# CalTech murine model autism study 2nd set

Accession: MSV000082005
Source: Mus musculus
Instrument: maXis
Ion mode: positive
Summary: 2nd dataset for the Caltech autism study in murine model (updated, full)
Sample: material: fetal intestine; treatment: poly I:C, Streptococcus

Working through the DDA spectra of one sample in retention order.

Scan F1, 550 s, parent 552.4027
79.9932 4
104.1067 21 C5H14NO+
124.9997 5 C2H6O4P+
155.0120 5
184.0728 83 C5H15NO4P+
185.0768 7
219.1742 8 C15H23O+
220.1769 4
271.2842 11
369.3352 8
400.9197 4
526.9885 4
534.4078 7
535.3976 5
536.2938 4
549.4692 7
550.4697 5
552.4037 100 C28H59NO7P+ precursor
Call: [M+H]+ of LPC 20:0, C28H58NO7P (rule-based lipid annotation). The spectrum gives chain length, not branching or attachment site.

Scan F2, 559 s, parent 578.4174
88.0404 4 C3H6NO2+
104.1068 32 C5H14NO+
106.0588 3
155.0071 2
184.0749 69
185.0777 7
222.1283 2
258.1141 2
320.3003 2
337.2106 4
353.2734 2
395.3549 10 C28H45N+•
408.3586 3
475.3209 2
560.4067 3 C30H59NO6P+
561.4167 3
562.3534 4
578.4195 100 C30H61NO7P+ precursor
Call: [M+H]+ of LPC 22:1, C30H60NO7P (rule-based lipid annotation). Double-bond position and branching are not determined.

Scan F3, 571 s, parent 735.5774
184.0739 15 C9H12O4+•
185.0761 2
376.2762 4
376.7778 2
379.2829 100 C21H40NaO4+
380.2858 21
381.2877 2
554.4219 3
554.9247 1
732.5553 2
Call: Composition C42H80NaO8+; not identified further. Class: Glycerolipids. Confidence 0.95.

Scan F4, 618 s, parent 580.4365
83.0873 4
104.1062 6 C5H14NO+
127.1502 4
140.9641 6
155.0063 9
184.0750 66
259.1143 5
297.2408 5
380.1864 4
393.2232 7
397.3659 7
398.3666 7
410.3605 7
472.1410 5
477.3434 12
506.3622 8 C26H53NO6P+
577.5198 6
580.4319 100 C30H63NO7P+ precursor
Call: Fragments are those of a lysophosphatidylcholine. Mass fits LPC 22:0, C30H62NO7P, as [M+H]+.

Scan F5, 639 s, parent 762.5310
86.0970 1
124.9991 5 C2H6O4P+
184.0737 100 C5H15NO4P+
185.0754 8
186.0782 2
352.2928 1
577.5198 16 C37H69O4+
578.5212 6
579.5266 2
758.5710 3
759.5696 4
760.5851 37
762.5293 3 C40H77NO10P+ precursor
Call: Likely formula C40H76NO10P ([M+H]+, ion C40H77NO10P+). Class: Glycerophospholipids. Confidence 0.95.

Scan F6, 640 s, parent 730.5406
86.0971 3
121.0990 3
125.0013 8
184.0741 100 C5H15NO4P+
185.0758 5
308.2897 3
339.2920 3
392.2939 5
544.5031 3
586.5337 4
587.5233 2
589.5269 9
590.5195 2
668.5159 3
669.5028 3
727.5723 9
728.5386 6
730.5452 19
Call: Composition C40H77NO8P+; not identified further. Class: Glycerophospholipids. Confidence 1.00.

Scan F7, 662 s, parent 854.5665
86.0943 8
146.9805 37
184.0732 51
306.9854 8
649.5130 7
652.5258 7
671.4318 10
671.5063 73 C45H67O4+
672.5004 28
673.5103 20
795.4900 33
796.5038 15 C45H74NaO8P+•
797.5083 11 C45H75NaO8P+
808.0148 7
851.0534 8
851.7322 9
852.5366 11
854.5645 100 C48H82NNaO8P+ precursor
Call: Likely formula C48H82NO8P ([M+Na]+, ion C48H82NNaO8P+). Class: Glycerophospholipids. Confidence 0.91.

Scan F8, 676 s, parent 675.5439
86.0961 3
124.9987 5 C4HN2O3+
184.0733 100 C5H15NO4P+
185.0759 8
675.5424 37 C37H76N2O6P+ precursor
Call: Likely formula C37H75N2O6P ([M+H]+, ion C37H76N2O6P+). Confidence 0.96.

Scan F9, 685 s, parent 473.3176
163.0143 3
229.1013 6 C18H13+
249.0684 44 C13H14O3P+
250.0613 4
289.0707 2
305.1293 42
305.2030 2
306.1369 5
328.2739 3
361.1148 2
361.1920 100 C21H30O3P+
362.1969 20
363.2021 5
417.2551 42 C25H38O3P+
418.2623 8
419.2532 3
471.3277 11
473.3188 73 C29H46O3P+ precursor
Call: Likely formula C29H45O3P ([M+H]+, ion C29H46O3P+). Class: Benzene and substituted derivatives. Confidence 0.92.
Structure candidates for C29H45O3P [M+H]+, most likely first: CC(C)(C)c1ccc(OP(C)(=O)Oc2ccc(C(C)(C)C)cc2C(C)(C)C)c(C(C)(C)C)c1 (0.25) | bis(2,4-ditert-butylphenyl) methyl phosphite, COP(Oc1ccc(C(C)(C)C)cc1C(C)(C)C)Oc1ccc(C(C)(C)C)cc1C(C)(C)C (0.14) | Cc1cc(C(C)(C)C)c(OP(O)Oc2ccc(C(C)(C)C)cc2C(C)(C)C)c(C(C)(C)C)c1 (0.11) | not listed (0.50)

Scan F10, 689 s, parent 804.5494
86.0975 5 C5H12N+
124.9986 3
133.1004 2
146.9821 11 C2H5NaO4P+
184.0734 100
185.0762 3
599.5099 2
621.4870 15
622.4899 8
623.5048 3
625.5220 2
745.4781 14 C41H71NaO8P+
746.4688 9
747.4825 2
800.5656 2
802.5470 3
802.5965 2
804.5512 52 C44H80NNaO8P+ precursor
Call: Composition C44H80NNaO8P+; not identified further. Class: Glycerophospholipids. Confidence 0.98.

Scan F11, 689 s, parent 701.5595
125.0001 3
184.0736 100 C5H15NO4P+
185.0764 5
701.5620 18 C39H78N2O6P+ precursor
Call: Likely formula C39H77N2O6P ([M+H]+, ion C39H78N2O6P+). Class: Sphingolipids. Confidence 1.00.

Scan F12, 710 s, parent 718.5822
87.0462 12
184.0739 23 C9H12O4+•
239.2373 6 C16H31O+
256.2635 8 C16H34NO+
264.2686 15 C18H34N+
282.2802 27 C18H36NO+
283.2800 5
300.2902 23 C18H38NO2+
301.2941 5
318.3002 8 C18H40NO3+
520.5144 9
538.5185 45 C34H68NO3+
539.5220 18
556.5312 100 C34H70NO4+
557.5364 41
558.5412 10
577.5196 45 C37H69O4+
578.5257 15
Call: [M+H]+ of HexCer 34:0;O3, C40H79NO9. Confidence 0.95.

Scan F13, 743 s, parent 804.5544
87.0457 2
125.0014 3
146.9820 9
184.0733 100 C5H15NO4P+
185.0784 8
603.5459 2
623.5062 3
625.5168 6
747.5001 2
749.5137 5 C43H74O8P+
750.5256 2
801.5399 3
801.5822 3
801.6873 2
802.5393 5
802.5872 2
802.6262 2
804.5533 21 C46H79NO8P+ precursor
Call: [M+H]+ of PC 38:7, C46H78NO8P. Confidence 0.95.

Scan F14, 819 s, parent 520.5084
252.2701 16
256.2635 4 C16H34NO+
264.2697 100 C18H34N+
265.2738 12
266.2737 5
282.2793 22 C18H36NO+
283.2764 4
284.2966 4
328.2183 5
463.6527 3
501.3307 3
502.4957 7
503.5071 3
504.5047 3
506.5218 5
517.3345 4
518.3604 5
520.5105 74 C34H66NO2+ precursor
Call: Composition C34H66NO2+; not identified further. Class: Sphingolipids. Confidence 1.00.

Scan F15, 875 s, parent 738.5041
120.9663 12
164.0113 20
184.0735 37
339.2950 5
575.5035 18
576.5083 5
597.4866 17
599.5052 21
601.5197 40 C37H70NaO4+
602.5281 11 C35H73NO4P+
695.4739 9
696.4750 5
735.4508 22
735.5690 12
736.4524 8
736.4888 8
736.5781 6
738.5047 100 C39H74NNaO8P+ precursor
Call: Composition C39H74NNaO8P+; not identified further. Class: Glycerophospholipids. Confidence 0.96.
